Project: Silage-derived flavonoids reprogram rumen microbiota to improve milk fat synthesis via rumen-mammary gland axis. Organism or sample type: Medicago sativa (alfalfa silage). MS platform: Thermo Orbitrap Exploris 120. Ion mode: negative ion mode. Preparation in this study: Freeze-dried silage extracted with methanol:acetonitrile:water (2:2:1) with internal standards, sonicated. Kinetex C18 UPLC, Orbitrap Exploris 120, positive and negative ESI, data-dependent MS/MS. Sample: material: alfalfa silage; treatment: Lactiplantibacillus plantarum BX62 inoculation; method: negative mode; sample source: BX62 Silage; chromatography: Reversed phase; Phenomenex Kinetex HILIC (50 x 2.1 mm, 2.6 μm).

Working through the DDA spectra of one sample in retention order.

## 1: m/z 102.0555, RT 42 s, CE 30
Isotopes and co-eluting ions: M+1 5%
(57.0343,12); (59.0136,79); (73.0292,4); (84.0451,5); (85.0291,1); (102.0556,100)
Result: The ion is C4H8NO2-.
Peak assignments: 102.0556 precursor; 84.0451 C4H6NO- (loss of H2O); 73.0292 C3H5O2- (loss of CH3N); 59.0136 C2H3O2- (loss of C2H5N); 57.0343 C3H5O- (loss of CH3NO)

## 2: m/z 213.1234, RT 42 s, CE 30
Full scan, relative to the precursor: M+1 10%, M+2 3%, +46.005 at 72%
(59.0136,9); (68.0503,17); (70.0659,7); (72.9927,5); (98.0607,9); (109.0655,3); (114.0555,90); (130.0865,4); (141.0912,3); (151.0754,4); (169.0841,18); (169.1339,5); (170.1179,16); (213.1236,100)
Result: Ion C10H17N2O3-, likely [M-H]- of C10H18N2O3; structure open. Likely class: Carboxylic acids and derivatives.
Peak assignments: 213.1236 precursor; 170.1179 C9H16NO2- (loss of HNCO); 169.1339 C9H17N2O- (loss of CO2); 151.0754 C9H11O2- (loss of CH6N2O); 114.0555 C5H8NO2- (loss of C5H9NO); 98.0607 C5H8NO-; 72.9927 C2HO3-; 70.0659 C4H8N-; 68.0503 C4H6N-; 59.0136 C2H3O2-

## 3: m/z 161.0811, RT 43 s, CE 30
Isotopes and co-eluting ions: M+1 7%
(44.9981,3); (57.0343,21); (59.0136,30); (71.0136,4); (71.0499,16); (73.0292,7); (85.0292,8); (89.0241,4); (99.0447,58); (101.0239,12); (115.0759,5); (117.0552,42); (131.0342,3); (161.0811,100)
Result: The ion is C7H13O4-.
Peak assignments: 161.0811 precursor; 131.0342 C5H7O4- (loss of C2H6); 117.0552 C5H9O3- (loss of C2H4O); 115.0759 C6H11O2- (loss of CH2O2); 101.0239 C4H5O3- (loss of C3H8O); 99.0447 C5H7O2- (loss of C2H6O2); 89.0241 C3H5O3- (loss of C4H8O); 85.0292 C4H5O2- (loss of C3H8O2); 73.0292 C3H5O2- (loss of C4H8O2); 71.0499 C4H7O- (loss of C3H6O3); 71.0136 C3H3O2- (loss of C4H10O2); 59.0136 C2H3O2-; 57.0343 C3H5O-; 44.9981 CHO2-

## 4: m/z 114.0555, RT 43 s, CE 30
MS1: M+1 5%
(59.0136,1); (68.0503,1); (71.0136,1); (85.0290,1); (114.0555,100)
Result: The ion is C5H8NO2-.
Peak assignments: 114.0555 precursor; 85.0290 C4H5O2- (loss of CH3N); 71.0136 C3H3O2- (loss of C2H5N); 68.0503 C4H6N- (loss of CH2O2); 59.0136 C2H3O2- (loss of C3H5N)

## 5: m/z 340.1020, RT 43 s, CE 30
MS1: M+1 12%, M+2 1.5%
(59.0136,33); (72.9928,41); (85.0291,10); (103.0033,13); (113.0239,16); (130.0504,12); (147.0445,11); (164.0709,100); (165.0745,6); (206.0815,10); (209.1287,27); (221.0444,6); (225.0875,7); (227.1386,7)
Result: Ion C15H18NO8-, likely [M-H]- of C15H19NO8; structure open.
Possible structures for C15H19NO8 [M-H]- (probability): 0.10 O=C(O)C(Cc1ccccc1)NCC(=O)C(O)C(O)C(O)C(=O)O; 0.90 something else
Peak assignments: 221.0444 C11H9O5-; 206.0815 C11H12NO3-; 164.0709 C9H10NO2-; 147.0445 C9H7O2-; 130.0504 C5H8NO3-; 113.0239 C5H5O3-; 103.0033 C3H3O4-; 85.0291 C4H5O2-; 72.9928 C2HO3-; 59.0136 C2H3O2-
